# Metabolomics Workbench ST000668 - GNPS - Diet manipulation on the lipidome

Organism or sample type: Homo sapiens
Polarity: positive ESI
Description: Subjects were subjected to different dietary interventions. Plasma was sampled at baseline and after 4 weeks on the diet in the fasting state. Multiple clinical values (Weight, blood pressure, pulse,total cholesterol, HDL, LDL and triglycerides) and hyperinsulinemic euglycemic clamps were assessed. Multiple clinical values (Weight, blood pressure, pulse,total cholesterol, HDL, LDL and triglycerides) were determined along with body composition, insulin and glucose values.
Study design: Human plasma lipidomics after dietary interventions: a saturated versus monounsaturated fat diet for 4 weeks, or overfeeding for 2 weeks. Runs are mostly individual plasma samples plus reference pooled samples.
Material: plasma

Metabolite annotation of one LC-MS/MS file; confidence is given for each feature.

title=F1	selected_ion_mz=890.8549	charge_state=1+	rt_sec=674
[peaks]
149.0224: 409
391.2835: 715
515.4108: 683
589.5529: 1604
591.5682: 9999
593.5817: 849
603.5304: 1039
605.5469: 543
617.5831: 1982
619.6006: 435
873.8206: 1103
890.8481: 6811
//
The ion is C57H112NO5+. Likely class: Glycerolipids. Confidence 0.99.
Annotated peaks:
  149.0224: C8H5O3+
  391.2835: C24H39O4+
  589.5529: C39H73O3+
  591.5682: C39H75O3+
  605.5469: C39H73O4+
  617.5831: C41H77O3+
  619.6006: C41H79O3+
  873.8206: C57H109O5+
  890.8481: C57H112NO5+ (precursor)

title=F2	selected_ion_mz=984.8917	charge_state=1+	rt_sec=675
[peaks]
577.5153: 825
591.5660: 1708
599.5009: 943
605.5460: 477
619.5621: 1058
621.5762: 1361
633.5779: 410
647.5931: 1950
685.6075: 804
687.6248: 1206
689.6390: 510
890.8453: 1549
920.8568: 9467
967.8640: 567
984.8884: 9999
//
Tentative composition C63H118NO6+.
Annotated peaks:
  577.5153: C37H69O4+
  599.5009: C39H67O4+
  605.5460: C39H73O4+
  619.5621: C40H75O4+
  633.5779: C41H77O4+
  647.5931: C42H79O4+
  687.6248: C45H83O4+
  890.8453: C61H110O3+•
  920.8568: C62H112O4+•
  967.8640: C63H115O6+
  984.8884: C63H118NO6+ (precursor)

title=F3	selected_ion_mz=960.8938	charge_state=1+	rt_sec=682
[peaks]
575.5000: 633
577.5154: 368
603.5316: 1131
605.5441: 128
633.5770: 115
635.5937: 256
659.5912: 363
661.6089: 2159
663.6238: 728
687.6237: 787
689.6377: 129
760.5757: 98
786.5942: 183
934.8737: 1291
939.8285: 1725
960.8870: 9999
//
Formula only (level 4): ion C61H118NO6+; adduct uncertain.
Annotated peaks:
  575.5000: C37H67O4+
  577.5154: C37H69O4+
  603.5316: C39H71O4+
  633.5770: C41H77O4+
  635.5937: C41H79O4+
  661.6089: C43H81O4+
  663.6238: C43H83O4+
  687.6237: C45H83O4+
  934.8737: C59H116NO6+
  960.8870: C61H118NO6+ (precursor)

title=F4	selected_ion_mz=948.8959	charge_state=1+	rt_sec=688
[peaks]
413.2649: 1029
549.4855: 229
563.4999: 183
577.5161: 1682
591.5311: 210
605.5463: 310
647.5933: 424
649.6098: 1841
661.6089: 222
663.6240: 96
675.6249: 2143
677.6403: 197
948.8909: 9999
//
triacylglycerol; TG 57:1; C60H114O6; [M+NH4]+.
Annotated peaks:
  549.4855: C35H65O4+
  563.4999: C36H67O4+
  577.5161: C37H69O4+
  591.5311: C38H71O4+
  605.5463: C39H73O4+
  647.5933: C42H79O4+
  649.6098: C42H81O4+
  661.6089: C43H81O4+
  663.6240: C43H83O4+
  675.6249: C44H83O4+
  677.6403: C44H85O4+
  948.8909: C60H118NO6+ (precursor)

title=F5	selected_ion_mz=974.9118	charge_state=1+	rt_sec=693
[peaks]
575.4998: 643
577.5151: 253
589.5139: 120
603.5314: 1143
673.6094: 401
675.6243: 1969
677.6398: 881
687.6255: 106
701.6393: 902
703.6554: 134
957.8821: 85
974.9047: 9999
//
triacylglycerol; TG 59:2; C62H116O6; [M+NH4]+.
Annotated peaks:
  575.4998: C37H67O4+
  577.5151: C37H69O4+
  603.5314: C39H71O4+
  673.6094: C44H81O4+
  675.6243: C44H83O4+
  677.6398: C44H85O4+
  687.6255: C45H83O4+
  701.6393: C46H85O4+
  703.6554: C46H87O4+
  957.8821: C62H117O6+
  974.9047: C62H120NO6+ (precursor)

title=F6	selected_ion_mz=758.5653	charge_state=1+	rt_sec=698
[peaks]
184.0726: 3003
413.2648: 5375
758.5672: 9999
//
Likely formula C42H80NO8P ([M+H]+, ion C42H81NO8P+). Confidence 0.92.
Annotated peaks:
  184.0726: C5H15NO4P+
  413.2648: C19H42O7P+
  758.5672: C42H81NO8P+ (precursor)

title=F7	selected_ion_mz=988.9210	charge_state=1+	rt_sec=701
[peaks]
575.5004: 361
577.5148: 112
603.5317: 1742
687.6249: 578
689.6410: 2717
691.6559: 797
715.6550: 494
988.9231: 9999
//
[M+NH4]+ of TG 60:2, C63H118O6 (rule-based lipid annotation).
Annotated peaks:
  575.5004: C37H67O4+
  577.5148: C37H69O4+
  603.5317: C39H71O4+
  687.6249: C45H83O4+
  689.6410: C45H85O4+
  691.6559: C45H87O4+
  715.6550: C47H87O4+
  988.9231: C63H122NO6+ (precursor)
